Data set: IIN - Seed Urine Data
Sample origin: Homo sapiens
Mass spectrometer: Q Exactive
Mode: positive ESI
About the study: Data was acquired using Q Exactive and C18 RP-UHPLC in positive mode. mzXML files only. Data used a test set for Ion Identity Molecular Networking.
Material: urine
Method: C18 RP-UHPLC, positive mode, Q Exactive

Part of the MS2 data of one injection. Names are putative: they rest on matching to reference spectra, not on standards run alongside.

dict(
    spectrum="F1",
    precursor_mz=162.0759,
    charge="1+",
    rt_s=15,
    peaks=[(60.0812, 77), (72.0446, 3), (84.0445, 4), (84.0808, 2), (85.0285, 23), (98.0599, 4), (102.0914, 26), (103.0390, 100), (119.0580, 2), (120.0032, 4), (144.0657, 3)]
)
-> Ion formula C6H12NO4+; adduct and structure open.
Annotated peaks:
m/z 60.0812 C3H10N+
m/z 85.0285 C4H5O2+ (loss of C2H7NO2)
m/z 98.0599 C5H8NO+ (loss of CH2O2 + H2O)
m/z 103.0390 C4H7O3+ (loss of C2H5NO)

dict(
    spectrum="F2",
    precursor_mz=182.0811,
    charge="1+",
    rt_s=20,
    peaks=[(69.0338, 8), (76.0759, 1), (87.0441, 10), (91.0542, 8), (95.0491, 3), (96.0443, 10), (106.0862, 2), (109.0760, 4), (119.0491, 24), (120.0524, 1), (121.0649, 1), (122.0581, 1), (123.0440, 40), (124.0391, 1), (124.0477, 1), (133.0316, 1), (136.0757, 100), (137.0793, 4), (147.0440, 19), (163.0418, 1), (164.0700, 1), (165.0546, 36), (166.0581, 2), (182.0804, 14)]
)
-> Neutral formula C9H11NO3 ([M+H]+); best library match Tyrosine, SMILES NC(Cc1ccc(O)cc1)C(=O)O.
Annotated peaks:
m/z 91.0542 C7H7+ (loss of C2H5NO3)
m/z 95.0491 C6H7O+ (loss of C3H5NO2)
m/z 119.0491 C8H7O+ (loss of CH5NO2)
m/z 121.0649 C8H9O+ (loss of CH3NO2)
m/z 123.0440 C7H7O2+ (loss of C2H5NO)
m/z 136.0757 C8H10NO+ (loss of CH2O2)
m/z 147.0440 C9H7O2+ (loss of H2O + NH3)
m/z 165.0546 C9H9O3+ (loss of NH3)
m/z 182.0804 C9H12NO3+ precursor

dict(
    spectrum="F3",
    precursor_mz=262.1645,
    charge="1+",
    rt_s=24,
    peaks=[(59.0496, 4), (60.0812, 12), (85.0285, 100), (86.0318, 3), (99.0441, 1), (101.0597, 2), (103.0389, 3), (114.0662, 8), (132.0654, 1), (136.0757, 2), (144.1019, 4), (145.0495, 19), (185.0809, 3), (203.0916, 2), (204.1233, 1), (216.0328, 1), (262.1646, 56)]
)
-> Level 3: CAR 5:0;O | C12H23NO5 | [M+H]+.
Annotated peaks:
m/z 60.0812 C3H10N+
m/z 85.0285 C4H5O2+
m/z 144.1019 C7H14NO2+
m/z 145.0495 C6H9O4+
m/z 262.1646 C12H24NO5+ precursor

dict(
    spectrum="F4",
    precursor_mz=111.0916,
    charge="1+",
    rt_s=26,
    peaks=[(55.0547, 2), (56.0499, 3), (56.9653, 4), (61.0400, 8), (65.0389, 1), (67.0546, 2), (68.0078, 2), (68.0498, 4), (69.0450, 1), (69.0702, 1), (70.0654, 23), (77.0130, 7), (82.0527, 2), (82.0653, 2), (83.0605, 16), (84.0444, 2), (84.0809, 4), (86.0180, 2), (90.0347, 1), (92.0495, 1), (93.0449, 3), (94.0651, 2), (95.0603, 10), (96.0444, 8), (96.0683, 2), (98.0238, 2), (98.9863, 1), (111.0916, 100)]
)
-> Ion formula C6H11N2+; adduct and structure open.
Annotated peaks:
m/z 55.0547 C4H7+ (loss of C2H4N2)
m/z 56.0499 C3H6N+ (loss of C3H5N)
m/z 65.0389 C5H5+ (loss of CH6N2)
m/z 67.0546 C5H7+ (loss of CH4N2)
m/z 68.0498 C4H6N+ (loss of C2H5N)
m/z 69.0450 C3H5N2+ (loss of C3H6)
m/z 69.0702 C5H9+ (loss of CH2N2)
m/z 70.0654 C4H8N+ (loss of C2H3N)
m/z 82.0653 C5H8N+ (loss of CH3N)
m/z 83.0605 C4H7N2+ (loss of C2H4)
m/z 84.0809 C5H10N+ (loss of HCN)
m/z 94.0651 C6H8N+ (loss of NH3)
m/z 95.0603 C5H7N2+ (loss of CH4)
m/z 111.0916 C6H11N2+ precursor

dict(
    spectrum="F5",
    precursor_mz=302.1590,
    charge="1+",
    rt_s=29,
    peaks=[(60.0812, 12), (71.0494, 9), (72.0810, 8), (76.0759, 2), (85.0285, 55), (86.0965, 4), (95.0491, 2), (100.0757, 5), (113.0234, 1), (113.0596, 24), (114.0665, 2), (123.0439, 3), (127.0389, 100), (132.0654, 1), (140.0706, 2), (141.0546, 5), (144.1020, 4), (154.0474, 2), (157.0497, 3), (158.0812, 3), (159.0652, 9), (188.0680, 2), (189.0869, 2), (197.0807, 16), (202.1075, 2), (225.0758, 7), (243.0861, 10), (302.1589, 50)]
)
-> Fragments are those of a acylcarnitine. Mass fits CAR 7:2;O2, C14H23NO6, as [M+H]+. Only the carbons, unsaturation and extra oxygens of the chain are known.
Annotated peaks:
m/z 60.0812 C3H10N+
m/z 71.0494 C4H7O+
m/z 72.0810 C4H10N+
m/z 85.0285 C4H5O2+
m/z 86.0965 C5H12N+
m/z 100.0757 C5H10NO+
m/z 113.0596 C6H9O2+
m/z 127.0389 C6H7O3+
m/z 141.0546 C7H9O3+
m/z 144.1020 C7H14NO2+
m/z 159.0652 C7H11O4+
m/z 197.0807 C10H13O4+
m/z 225.0758 C11H13O5+ (loss of C3H11NO)
m/z 243.0861 C11H15O6+ (loss of C3H9N)
m/z 302.1589 C14H24NO6+ precursor

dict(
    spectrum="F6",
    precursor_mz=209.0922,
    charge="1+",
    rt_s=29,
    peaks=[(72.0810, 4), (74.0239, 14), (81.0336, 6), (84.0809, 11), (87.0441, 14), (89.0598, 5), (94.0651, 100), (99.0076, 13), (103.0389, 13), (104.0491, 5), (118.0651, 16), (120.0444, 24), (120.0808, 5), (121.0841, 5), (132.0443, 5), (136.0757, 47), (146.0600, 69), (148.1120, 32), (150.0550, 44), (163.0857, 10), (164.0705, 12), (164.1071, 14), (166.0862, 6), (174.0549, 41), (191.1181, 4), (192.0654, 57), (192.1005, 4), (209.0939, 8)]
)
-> Formula C10H12N2O3, ion [M+H]+. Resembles Kynurenine (Nc1ccccc1C(=O)CC(N)C(=O)O) but not peak for peak; possibly an isomer.
Annotated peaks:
m/z 74.0239 C2H4NO2+
m/z 94.0651 C6H8N+
m/z 99.0076 C4H3O3+
m/z 104.0491 C7H6N+
m/z 118.0651 C8H8N+ (loss of C2H5NO3)
m/z 120.0444 C7H6NO+ (loss of C3H7NO2)
m/z 132.0443 C8H6NO+ (loss of C2H7NO2)
m/z 136.0757 C8H10NO+ (loss of C2H3NO2)
m/z 146.0600 C9H8NO+ (loss of CH5NO2)
m/z 150.0550 C8H8NO2+ (loss of C2H5NO)
m/z 163.0857 C9H11N2O+ (loss of CH2O2)
m/z 164.0705 C9H10NO2+ (loss of CH3NO)
m/z 174.0549 C10H8NO2+ (loss of H2O + NH3)
m/z 192.0654 C10H10NO3+ (loss of NH3)
m/z 209.0939 C10H13N2O3+ precursor

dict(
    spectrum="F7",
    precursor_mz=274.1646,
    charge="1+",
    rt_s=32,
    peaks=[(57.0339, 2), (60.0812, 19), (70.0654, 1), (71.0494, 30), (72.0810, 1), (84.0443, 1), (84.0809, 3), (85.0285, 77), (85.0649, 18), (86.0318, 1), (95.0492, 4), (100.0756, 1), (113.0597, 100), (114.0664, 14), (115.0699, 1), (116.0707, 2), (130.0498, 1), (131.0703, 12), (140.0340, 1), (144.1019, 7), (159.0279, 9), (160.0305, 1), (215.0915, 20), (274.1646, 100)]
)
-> Fragments are those of a acylcarnitine. Mass fits CAR 6:1;O, C13H23NO5, as [M+H]+.
Annotated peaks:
m/z 60.0812 C3H10N+
m/z 71.0494 C4H7O+
m/z 85.0285 C4H5O2+
m/z 85.0649 C5H9O+
m/z 113.0597 C6H9O2+
m/z 131.0703 C6H11O3+
m/z 144.1019 C7H14NO2+
m/z 159.0279 C6H7O5+
m/z 215.0915 C10H15O5+ (loss of C3H9N)
m/z 274.1646 C13H24NO5+ precursor

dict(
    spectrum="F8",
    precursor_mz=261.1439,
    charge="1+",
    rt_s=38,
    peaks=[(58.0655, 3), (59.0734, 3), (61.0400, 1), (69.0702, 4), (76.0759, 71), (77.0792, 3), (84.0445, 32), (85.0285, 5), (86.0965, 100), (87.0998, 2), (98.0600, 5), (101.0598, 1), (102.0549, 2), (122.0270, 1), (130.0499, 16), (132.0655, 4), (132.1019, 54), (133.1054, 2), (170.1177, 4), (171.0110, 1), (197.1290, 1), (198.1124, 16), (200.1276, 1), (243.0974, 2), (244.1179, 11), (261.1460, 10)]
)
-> Formula C11H20N2O5, ion [M+H]+. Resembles gamma-Glutamylleucine (CC(C)CC(NC(=O)CCC(N)C(=O)O)C(=O)O) but not peak for peak; possibly an isomer.
Annotated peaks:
m/z 84.0445 C4H6NO+
m/z 86.0965 C5H12N+
m/z 102.0549 C4H8NO2+
m/z 130.0499 C5H8NO3+
m/z 132.1019 C6H14NO2+
m/z 170.1177 C9H16NO2+ (loss of C2H5NO3)
m/z 198.1124 C10H16NO3+ (loss of CH5NO2)
m/z 244.1179 C11H18NO5+ (loss of NH3)
m/z 261.1460 C11H21N2O5+ precursor

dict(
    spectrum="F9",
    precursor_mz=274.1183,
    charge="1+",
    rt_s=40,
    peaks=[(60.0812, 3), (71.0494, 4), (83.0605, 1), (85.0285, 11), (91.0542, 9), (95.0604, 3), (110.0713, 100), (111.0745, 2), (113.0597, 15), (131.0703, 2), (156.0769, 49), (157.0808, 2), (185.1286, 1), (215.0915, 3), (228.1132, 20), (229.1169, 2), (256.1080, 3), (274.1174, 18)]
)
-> Level 2: C14H15N3O3 | [M+H]+ | c1cccc(CC(=O)NC(Cc2cnc[nH]2)C(=O)O)c1.
Annotated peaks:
m/z 83.0605 C4H7N2+
m/z 91.0542 C7H7+ benzyl/tropylium
m/z 95.0604 C5H7N2+
m/z 110.0713 C5H8N3+ histidine immonium
m/z 156.0769 C6H10N3O2+
m/z 228.1132 C13H14N3O+ (loss of CH2O2)
m/z 256.1080 C14H14N3O2+ (loss of H2O)
m/z 274.1174 C14H16N3O3+ precursor

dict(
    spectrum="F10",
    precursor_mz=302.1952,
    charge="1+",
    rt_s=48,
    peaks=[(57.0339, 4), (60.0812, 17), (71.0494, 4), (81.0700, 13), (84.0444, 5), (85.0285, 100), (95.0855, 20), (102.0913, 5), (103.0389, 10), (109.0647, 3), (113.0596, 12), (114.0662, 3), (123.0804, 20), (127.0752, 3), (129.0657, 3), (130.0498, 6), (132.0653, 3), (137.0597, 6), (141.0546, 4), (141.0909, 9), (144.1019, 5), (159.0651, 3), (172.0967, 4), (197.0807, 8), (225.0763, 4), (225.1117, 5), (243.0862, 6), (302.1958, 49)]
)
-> CAR 8:1;O, C15H27NO5, [M+H]+; acylcarnitine by its class-specific fragments.
Annotated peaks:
m/z 57.0339 C3H5O+
m/z 60.0812 C3H10N+
m/z 71.0494 C4H7O+
m/z 81.0700 C6H9+
m/z 84.0444 C4H6NO+
m/z 85.0285 C4H5O2+
m/z 95.0855 C7H11+
m/z 102.0913 C5H12NO+
m/z 103.0389 C4H7O3+
m/z 113.0596 C6H9O2+
m/z 123.0804 C8H11O+
m/z 130.0498 C5H8NO3+
m/z 137.0597 C8H9O2+
m/z 141.0909 C8H13O2+
m/z 144.1019 C7H14NO2+
m/z 172.0967 C8H14NO3+
m/z 225.1117 C12H17O4+ (loss of C3H11NO)
m/z 302.1958 C15H28NO5+ precursor

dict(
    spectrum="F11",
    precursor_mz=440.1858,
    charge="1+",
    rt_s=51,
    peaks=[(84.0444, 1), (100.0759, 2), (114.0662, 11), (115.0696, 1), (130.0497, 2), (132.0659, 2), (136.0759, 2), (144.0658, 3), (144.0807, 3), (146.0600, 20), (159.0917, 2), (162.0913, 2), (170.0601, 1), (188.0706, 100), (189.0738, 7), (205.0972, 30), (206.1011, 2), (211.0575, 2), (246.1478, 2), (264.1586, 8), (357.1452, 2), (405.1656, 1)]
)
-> Not annotated.

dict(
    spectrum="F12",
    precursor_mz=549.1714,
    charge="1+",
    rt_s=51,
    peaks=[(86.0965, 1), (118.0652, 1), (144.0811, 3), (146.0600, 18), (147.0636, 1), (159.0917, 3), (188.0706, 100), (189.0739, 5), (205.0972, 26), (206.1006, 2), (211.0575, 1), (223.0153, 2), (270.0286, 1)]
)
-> No annotation.
